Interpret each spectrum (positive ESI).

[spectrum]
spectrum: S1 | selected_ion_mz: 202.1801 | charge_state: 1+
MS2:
Masse 156.1746 Int. 100 [C10H22N+];
Masse 202.1800 Int. 74 [C11H24NO2+ (precursor)];
Masse 142.1590 Int. 37 [C9H20N+];
Masse 100.1124 Int. 30 [C6H14N+];
Masse 157.1781 Int. 12;
Masse 86.0969 Int. 10 [C5H12N+];
Masse 158.1174 Int. 7 [C8H16NO2+];
Masse 112.1123 Int. 6 [C7H14N+];
Masse 137.0961 Int. 6;
Masse 186.1488 Int. 6 [C10H20NO2+]
Result: C11H24NO2+; most likely C11H23NO2 as [M+H]+. No structure assigned. Retention 2.1 min.

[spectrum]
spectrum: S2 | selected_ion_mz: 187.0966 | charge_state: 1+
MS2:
Masse 123.0806 Int. 100 [C8H11O+];
Masse 151.0753 Int. 44 [C9H11O2+];
Masse 95.0859 Int. 37 [C7H11+];
Masse 81.0704 Int. 21 [C6H9+];
Masse 128.1434 Int. 14;
Masse 105.0702 Int. 13 [C8H9+];
Masse 79.0548 Int. 11 [C6H7+];
Masse 124.0838 Int. 11;
Masse 141.0909 Int. 10 [C8H13O2+];
Masse 170.1174 Int. 10
Result: The ion is C9H15O4+. Retention 1.8 min.

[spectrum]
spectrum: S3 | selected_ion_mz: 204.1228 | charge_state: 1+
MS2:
Masse 123.0805 Int. 100 [C8H11O+];
Masse 187.0965 Int. 83 [C9H15O4+];
Masse 95.0859 Int. 49 [C7H11+];
Masse 141.0909 Int. 47 [C8H13O2+];
Masse 169.0858 Int. 33 [C9H13O3+];
Masse 151.0752 Int. 28 [C9H11O2+];
Masse 159.1015 Int. 25 [C8H15O3+];
Masse 81.0704 Int. 19 [C6H9+];
Masse 84.0813 Int. 13;
Masse 118.0652 Int. 13
Result: The ion is C9H18NO4+. Retention 2.0 min.

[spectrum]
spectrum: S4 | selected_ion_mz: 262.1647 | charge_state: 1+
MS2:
Masse 184.1331 Int. 100 [C10H18NO2+];
Masse 262.1647 Int. 58 [C12H24NO5+ (precursor)];
Masse 226.1435 Int. 24 [C12H20NO3+];
Masse 116.0708 Int. 22 [C5H10NO2+];
Masse 120.0809 Int. 18 [C8H10N+];
Masse 182.1539 Int. 13 [C11H20NO+];
Masse 185.1366 Int. 13;
Masse 202.1436 Int. 10 [C10H20NO3+];
Masse 166.1226 Int. 10 [C10H16NO+];
Masse 244.1543 Int. 10 [C12H22NO4+]
Result: C12H24NO5+; most likely C12H23NO5 as [M+H]+. No structure assigned. Retention 1.9 min.

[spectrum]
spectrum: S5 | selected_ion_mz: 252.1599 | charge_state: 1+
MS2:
Masse 252.1591 Int. 100 [C14H22NO3+ (precursor)];
Masse 105.0702 Int. 91 [C8H9+];
Masse 105.0339 Int. 50 [C7H5O+];
Masse 192.1382 Int. 50 [C12H18NO+];
Masse 236.1275 Int. 34;
Masse 235.1450 Int. 33;
Masse 234.1484 Int. 24 [C14H20NO2+];
Masse 218.1174 Int. 13 [C13H16NO2+];
Masse 174.1276 Int. 12 [C12H16N+];
Masse 207.1498 Int. 11
Result: The ion is C14H22NO3+. Retention 1.9 min.

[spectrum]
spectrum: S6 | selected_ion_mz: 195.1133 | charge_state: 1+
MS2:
Masse 149.1072 Int. 100 [C9H13N2+];
Masse 195.1126 Int. 99 [C10H15N2O2+ (precursor)];
Masse 177.1024 Int. 87 [C10H13N2O+];
Masse 121.0650 Int. 37 [C8H9O+];
Masse 167.0702 Int. 25;
Masse 123.0918 Int. 22 [C7H11N2+];
Masse 93.0703 Int. 15 [C7H9+];
Masse 135.0441 Int. 14 [C8H7O2+];
Masse 97.0288 Int. 13 [C5H5O2+];
Masse 95.0496 Int. 12 [C6H7O+]
Result: Tentative composition C10H15N2O2+. Retention 2.0 min.

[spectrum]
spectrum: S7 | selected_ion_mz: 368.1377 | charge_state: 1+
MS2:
Masse 304.1209 Int. 100 [C13H22NO5S+];
Masse 152.0375 Int. 92 [C4H10NO3S+];
Masse 182.0116 Int. 66 [C4H8NO5S+];
Masse 322.1316 Int. 59 [C13H24NO6S+];
Masse 214.1184 Int. 39;
Masse 168.1130 Int. 28;
Masse 178.0586 Int. 25;
Masse 136.0063 Int. 23 [C3H6NO3S+];
Masse 230.0786 Int. 22 [C10H14O6+•];
Masse 282.1082 Int. 19
Result: C14H26NO8S+; most likely C14H25NO8S as [M+H]+. No structure assigned. Retention 1.8 min.
Possible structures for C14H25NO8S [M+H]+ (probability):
O=C(O)CCCCCCCC(=O)CC(NCCS(=O)(=O)O)C(=O)O (in silico): 0.16
not listed: 0.84

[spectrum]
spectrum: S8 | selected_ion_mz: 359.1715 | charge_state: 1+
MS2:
Masse 124.0870 Int. 100 [C6H10N3+];
Masse 170.0922 Int. 96 [C7H12N3O2+];
Masse 238.0820 Int. 38 [C10H12N3O4+];
Masse 359.1709 Int. 37 [C18H23N4O4+ (precursor)];
Masse 171.0954 Int. 8;
Masse 109.0763 Int. 7 [C6H9N2+];
Masse 125.0906 Int. 7;
Masse 196.0715 Int. 6 [C8H10N3O3+];
Masse 166.0973 Int. 5 [C8H12N3O+];
Masse 239.0851 Int. 5
Result: C18H23N4O4+; most likely C18H22N4O4 as [M+H]+. No structure assigned. Retention 1.9 min.

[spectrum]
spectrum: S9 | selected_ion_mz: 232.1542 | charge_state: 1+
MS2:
Masse 172.1330 Int. 100 [C9H18NO2+];
Masse 232.1541 Int. 44 [C11H22NO4+ (precursor)];
Masse 154.1226 Int. 33 [C9H16NO+];
Masse 173.1366 Int. 11;
Masse 196.1330 Int. 8 [C11H18NO2+];
Masse 216.1593 Int. 6;
Masse 109.1014 Int. 6 [C8H13+];
Masse 133.1012 Int. 4
Result: The ion is C11H22NO4+. Retention 1.8 min.

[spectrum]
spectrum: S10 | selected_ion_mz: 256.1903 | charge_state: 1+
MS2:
Masse 256.1904 Int. 100 [C14H26NO3+ (precursor)];
Masse 196.1695 Int. 80 [C12H22NO+];
Masse 84.0813 Int. 33 [C5H10N+];
Masse 198.1486 Int. 28 [C11H20NO2+];
Masse 197.1735 Int. 13;
Masse 194.1537 Int. 11 [C12H20NO+];
Masse 239.1393 Int. 11;
Masse 212.1640 Int. 9 [C12H22NO2+];
Masse 240.1590 Int. 6 [C13H22NO3+];
Masse 222.1483 Int. 5 [C13H20NO2+]
Result: The ion is C14H26NO3+. Retention 2.1 min.

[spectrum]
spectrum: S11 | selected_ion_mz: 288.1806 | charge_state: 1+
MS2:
Masse 288.1800 Int. 100 [C14H26NO5+ (precursor)];
Masse 148.0603 Int. 54 [C5H10NO4+];
Masse 228.1593 Int. 51 [C12H22NO3+];
Masse 130.0499 Int. 50 [C5H8NO3+];
Masse 98.0604 Int. 49 [C5H8NO+];
Masse 252.1591 Int. 48 [C14H22NO3+];
Masse 84.0449 Int. 25 [C4H6NO+];
Masse 102.0553 Int. 24 [C4H8NO2+];
Masse 160.0755 Int. 20;
Masse 86.0605 Int. 19 [C4H8NO+]
Result: C14H26NO5+; most likely C14H25NO5 as [M+H]+. No structure assigned. Retention 1.9 min.

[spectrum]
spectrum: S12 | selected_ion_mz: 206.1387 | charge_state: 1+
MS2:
Masse 118.0500 Int. 100 [C4H8NO3+];
Masse 88.0398 Int. 42 [C3H6NO2+];
Masse 146.1175 Int. 27 [C7H16NO2+];
Masse 206.1383 Int. 24 [C9H20NO4+ (precursor)];
Masse 100.0397 Int. 16 [C4H6NO2+];
Masse 101.0476 Int. 12;
Masse 128.1071 Int. 9 [C7H14NO+];
Masse 119.0535 Int. 6;
Masse 114.0552 Int. 5
Result: The ion is C9H20NO4+. Retention 1.9 min.

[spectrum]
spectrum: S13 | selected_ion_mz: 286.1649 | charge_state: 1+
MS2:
Masse 172.0602 Int. 100 [C7H10NO4+];
Masse 102.0553 Int. 62 [C4H8NO2+];
Masse 144.0654 Int. 15 [C6H10NO3+];
Masse 173.0637 Int. 9;
Masse 240.1590 Int. 8 [C13H22NO3+];
Masse 286.1646 Int. 5 [C14H24NO5+ (precursor)];
Masse 128.0706 Int. 4 [C6H10NO2+]
Result: The ion is C14H24NO5+. Class: Carboxylic acids and derivatives. Retention 2.0 min.

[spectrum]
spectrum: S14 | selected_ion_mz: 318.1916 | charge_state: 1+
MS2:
Masse 132.0656 Int. 100 [C5H10NO3+];
Masse 114.0552 Int. 31 [C5H8NO2+];
Masse 318.1908 Int. 26 [C15H28NO6+ (precursor)];
Masse 86.0605 Int. 23 [C4H8NO+];
Masse 90.0554 Int. 22 [C3H8NO2+];
Masse 245.0919 Int. 13;
Masse 172.1331 Int. 9 [C9H18NO2+];
Masse 258.1696 Int. 9 [C13H24NO4+];
Masse 130.0500 Int. 8 [C5H8NO3+];
Masse 84.0449 Int. 7 [C4H6NO+]
Result: C15H28NO6+; most likely C15H27NO6 as [M+H]+. No structure assigned. Retention 2.1 min.

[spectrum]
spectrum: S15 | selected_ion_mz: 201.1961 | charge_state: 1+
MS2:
Masse 86.0969 Int. 100 [C5H12N+ from *CCCCCN];
Masse 201.1960 Int. 83 [C11H25N2O+ (precursor)];
Masse 184.1695 Int. 47 [C11H22NO+];
Masse 103.1233 Int. 11 [C5H15N2+ from *NCCCCCN];
Masse 99.0808 Int. 10 [C6H11O+ from *C(=O)CCCCC];
Masse 185.1729 Int. 7;
Masse 87.1002 Int. 6;
Masse 128.1071 Int. 4 [C7H14NO+ from *CNC(=O)CCCCC]
Result: Level 2: C11H24N2O | [M+H]+ | CCCCCC(=O)NCCCCCN. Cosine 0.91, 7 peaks. Retention 1.8 min.

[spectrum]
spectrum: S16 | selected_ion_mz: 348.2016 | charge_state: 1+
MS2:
Masse 348.2014 Int. 100 [C16H30NO7+ (precursor)];
Masse 288.1802 Int. 31 [C14H26NO5+];
Masse 86.0969 Int. 31 [C5H12N+];
Masse 294.1699 Int. 21 [C16H24NO4+];
Masse 252.1591 Int. 20 [C14H22NO3+];
Masse 103.1233 Int. 20;
Masse 86.0605 Int. 18 [C4H8NO+];
Masse 270.1697 Int. 12 [C14H24NO4+];
Masse 149.0960 Int. 12 [C10H13O+];
Masse 98.0604 Int. 11 [C5H8NO+]
Result: Tentative composition C16H30NO7+. Retention 2.0 min.

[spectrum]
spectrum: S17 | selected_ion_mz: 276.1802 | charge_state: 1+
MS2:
Masse 198.1487 Int. 100 [C11H20NO2+];
Masse 276.1802 Int. 86 [C13H26NO5+ (precursor)];
Masse 216.1593 Int. 64 [C11H22NO3+];
Masse 86.0605 Int. 18 [C4H8NO+];
Masse 240.1591 Int. 17 [C13H22NO3+];
Masse 102.0553 Int. 16 [C4H8NO2+];
Masse 199.1521 Int. 15;
Masse 258.1698 Int. 12 [C13H24NO4+];
Masse 196.1696 Int. 12 [C12H22NO+];
Masse 217.1627 Int. 10
Result: C13H26NO5+; most likely C13H25NO5 as [M+H]+. No structure assigned. Retention 1.8 min.

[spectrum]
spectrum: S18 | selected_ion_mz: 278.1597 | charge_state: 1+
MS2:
Masse 118.0500 Int. 100 [C4H8NO3+];
Masse 278.1596 Int. 63 [C12H24NO6+ (precursor)];
Masse 88.0398 Int. 32 [C3H6NO2+];
Masse 120.0809 Int. 18 [C8H10N+];
Masse 100.0397 Int. 17 [C4H6NO2+];
Masse 101.0476 Int. 15;
Masse 114.1280 Int. 12 [C7H16N+];
Masse 218.1384 Int. 11 [C10H20NO4+];
Masse 184.1330 Int. 7 [C10H18NO2+];
Masse 114.0552 Int. 7 [C5H8NO2+]
Result: Tentative composition C12H24NO6+. Another ion of the same compound would help confirm this. Retention 2.0 min.

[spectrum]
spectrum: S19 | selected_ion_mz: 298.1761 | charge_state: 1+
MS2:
Masse 298.1756 Int. 100 [C14H24N3O4+ (precursor)];
Masse 280.1653 Int. 70 [C14H22N3O3+];
Masse 114.0664 Int. 66 [C4H8N3O+];
Masse 110.0715 Int. 15 [C5H8N3+];
Masse 266.1497 Int. 15 [C13H20N3O3+];
Masse 156.0767 Int. 14 [C6H10N3O2+];
Masse 262.1550 Int. 12 [C14H20N3O2+];
Masse 281.1657 Int. 10;
Masse 111.0555 Int. 5 [C5H7N2O+];
Masse 238.1106 Int. 4
Result: Ion C14H24N3O4+; neutral C14H23N3O4, RDBE 5; structure open. Retention 2.0 min.

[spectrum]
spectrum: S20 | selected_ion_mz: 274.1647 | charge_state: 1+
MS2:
Masse 228.1593 Int. 100 [C12H22NO3+];
Masse 210.1488 Int. 63 [C12H20NO2+];
Masse 88.0398 Int. 60 [C3H6NO2+];
Masse 274.1642 Int. 46 [C13H24NO5+ (precursor)];
Masse 198.1488 Int. 41 [C11H20NO2+];
Masse 216.1593 Int. 19 [C11H22NO3+];
Masse 229.1625 Int. 16;
Masse 211.1523 Int. 10;
Masse 196.1332 Int. 8 [C11H18NO2+];
Masse 214.1436 Int. 7 [C11H20NO3+]
Result: C13H24NO5+; most likely C13H23NO5 as [M+H]+. No structure assigned. Retention 1.9 min.

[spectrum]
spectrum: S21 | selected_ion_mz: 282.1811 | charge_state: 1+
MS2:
Masse 114.0664 Int. 100 [C4H8N3O+];
Masse 95.0608 Int. 66 [C5H7N2+];
Masse 282.1812 Int. 57 [C14H24N3O3+ (precursor)];
Masse 112.0872 Int. 30 [C5H10N3+];
Masse 264.1706 Int. 11 [C14H22N3O2+];
Masse 265.1517 Int. 5;
Masse 265.1050 Int. 4;
Masse 201.0433 Int. 4;
Masse 190.1225 Int. 4 [C12H16NO+]
Result: C14H24N3O3+; most likely C14H23N3O3 as [M+H]+. No structure assigned. Class: Fatty Acyls. Retention 1.8 min.
Possible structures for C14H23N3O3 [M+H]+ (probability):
O=C(O)CCCCCCCC(=O)NCCc1cnc[nH]1 (in silico): 0.15
not listed: 0.85

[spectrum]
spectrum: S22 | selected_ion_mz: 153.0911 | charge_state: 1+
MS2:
Masse 111.0807 Int. 100 [C7H11O+];
Masse 93.0703 Int. 67 [C7H9+];
Masse 135.0804 Int. 66 [C9H11O+];
Masse 107.0858 Int. 62 [C8H11+];
Masse 153.0909 Int. 55 [C9H13O2+ (precursor)];
Masse 79.0548 Int. 52 [C6H7+];
Masse 125.0961 Int. 43;
Masse 113.9638 Int. 38;
Masse 81.0704 Int. 22 [C6H9+];
Masse 91.0547 Int. 20 [C7H7+]
Result: The ion is C9H13O2+. Retention 2.0 min.

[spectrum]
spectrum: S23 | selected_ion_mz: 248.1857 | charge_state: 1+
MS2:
Masse 172.1331 Int. 100 [C9H18NO2+];
Masse 154.1226 Int. 28 [C9H16NO+];
Masse 232.0966 Int. 13;
Masse 173.1366 Int. 12;
Masse 248.1858 Int. 8 [C12H26NO4+ (precursor)];
Masse 90.0555 Int. 7 [C3H8NO2+];
Masse 109.1015 Int. 6 [C8H13+];
Masse 144.0444 Int. 5;
Masse 188.1644 Int. 5 [C10H22NO2+];
Masse 95.0859 Int. 4 [C7H11+]
Result: The ion is C12H26NO4+. Retention 1.9 min.

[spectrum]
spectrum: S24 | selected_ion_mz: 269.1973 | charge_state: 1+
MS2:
Masse 112.0872 Int. 100 [C5H10N3+];
Masse 269.1972 Int. 34 [C13H25N4O2+ (precursor)];
Masse 252.1705 Int. 22 [C13H22N3O2+];
Masse 206.1652 Int. 7 [C12H20N3+];
Masse 234.1601 Int. 6 [C13H20N3O+];
Masse 113.0905 Int. 6;
Masse 114.0664 Int. 6 [C4H8N3O+]
Result: Tentative composition C13H25N4O2+. Retention 2.1 min.

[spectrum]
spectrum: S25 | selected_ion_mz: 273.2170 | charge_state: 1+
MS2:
Masse 273.2168 Int. 100 [C14H29N2O3+ (precursor)];
Masse 86.0969 Int. 80 [C5H12N+];
Masse 237.1958 Int. 20 [C14H25N2O+];
Masse 255.2063 Int. 10 [C14H27N2O2+];
Masse 238.1796 Int. 8 [C14H24NO2+];
Masse 170.1173 Int. 7 [C9H16NO2+];
Masse 256.1900 Int. 5;
Masse 103.1233 Int. 5 [C5H15N2+];
Masse 87.1001 Int. 5;
Masse 152.1068 Int. 4
Result: C14H29N2O3+; most likely C14H28N2O3 as [M+H]+. No structure assigned. Retention 2.0 min.
Possible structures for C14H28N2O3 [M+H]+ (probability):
NCCCCCNC(=O)CCCCCCCC(=O)O (in silico): 0.20
not listed: 0.80

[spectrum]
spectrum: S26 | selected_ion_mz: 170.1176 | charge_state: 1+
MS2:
Masse 97.1015 Int. 100 [C7H13+];
Masse 125.0960 Int. 97;
Masse 107.0857 Int. 91 [C8H11+];
Masse 170.1172 Int. 68 [C9H16NO2+ (precursor)];
Masse 83.0860 Int. 57 [C6H11+];
Masse 124.1121 Int. 45 [C8H14N+];
Masse 135.0803 Int. 42 [C9H11O+];
Masse 79.0547 Int. 36 [C6H7+];
Masse 142.1224 Int. 33 [C8H16NO+];
Masse 153.0907 Int. 20 [C9H13O2+]
Result: The ion is C9H16NO2+. Retention 2.1 min.

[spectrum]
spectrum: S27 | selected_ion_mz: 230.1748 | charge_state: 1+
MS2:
Masse 86.0969 Int. 100 [C5H12N+];
Masse 230.1743 Int. 66 [C12H24NO3+ (precursor)];
Masse 184.1695 Int. 61 [C11H22NO+];
Masse 212.1635 Int. 57;
Masse 101.0236 Int. 32 [C4H5O3+];
Masse 186.1125 Int. 26 [C9H16NO3+];
Masse 100.0396 Int. 25 [C4H6NO2+];
Masse 132.1018 Int. 24 [C6H14NO2+];
Masse 168.1016 Int. 23 [C9H14NO2+];
Masse 100.0760 Int. 22 [C5H10NO+]
Result: C12H24NO3+; most likely C12H23NO3 as [M+H]+. No structure assigned. Retention 2.1 min.

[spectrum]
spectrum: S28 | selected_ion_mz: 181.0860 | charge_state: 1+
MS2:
Masse 121.1012 Int. 100;
Masse 81.0704 Int. 56 [C6H9+];
Masse 93.0703 Int. 54 [C7H9+];
Masse 125.0961 Int. 41;
Masse 135.1167 Int. 39;
Masse 135.0804 Int. 39 [C9H11O+];
Masse 79.0548 Int. 37 [C6H7+];
Masse 107.0858 Int. 35 [C8H11+];
Masse 163.1115 Int. 34;
Masse 145.1010 Int. 29
Result: The ion is C10H13O3+. Retention 2.2 min.

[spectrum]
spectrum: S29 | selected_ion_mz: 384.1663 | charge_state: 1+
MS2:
Masse 110.0716 Int. 100 [C5H8N3+];
Masse 156.0767 Int. 96 [C6H10N3O2+];
Masse 384.1657 Int. 34 [C19H22N5O4+ (precursor)];
Masse 224.0664 Int. 25 [C9H10N3O4+];
Masse 144.0807 Int. 17 [C10H10N+];
Masse 123.0554 Int. 8 [C6H7N2O+];
Masse 338.1608 Int. 8 [C18H20N5O2+];
Masse 157.0807 Int. 7;
Masse 367.1858 Int. 7;
Masse 111.0748 Int. 6
Result: C19H22N5O4+; most likely C19H21N5O4 as [M+H]+. No structure assigned. Class: Carboxylic acids and derivatives. Retention 2.1 min.
Possible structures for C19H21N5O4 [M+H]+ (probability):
O=C(CC(=O)NC(Cc1cnc[nH]1)C(=O)O)NCCc1c[nH]c2ccccc12 (in silico): 0.18
not listed: 0.82

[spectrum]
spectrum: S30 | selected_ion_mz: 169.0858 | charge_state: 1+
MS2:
Masse 123.0806 Int. 100 [C8H11O+];
Masse 95.0859 Int. 69 [C7H11+];
Masse 151.0753 Int. 36 [C9H11O2+];
Masse 81.0704 Int. 31 [C6H9+];
Masse 79.0548 Int. 23 [C6H7+];
Masse 169.0858 Int. 19 [C9H13O3+ (precursor)];
Masse 105.0702 Int. 19 [C8H9+];
Masse 124.0838 Int. 12;
Masse 125.0597 Int. 12 [C7H9O2+];
Masse 133.0647 Int. 10 [C9H9O+]
Result: The ion is C9H13O3+. Retention 1.8 min.

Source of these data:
Organism listed for the study: Homo sapiens
MS platform: Q Exactive
Preparation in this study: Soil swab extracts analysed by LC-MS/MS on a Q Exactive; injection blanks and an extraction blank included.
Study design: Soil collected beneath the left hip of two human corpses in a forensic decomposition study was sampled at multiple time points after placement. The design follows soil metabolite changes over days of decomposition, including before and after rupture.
This injection: material: soil beneath corpse left hip; treatment: corpse decomposition; health: post rupture; setting: pine forest; time: 18 days since placement
Study: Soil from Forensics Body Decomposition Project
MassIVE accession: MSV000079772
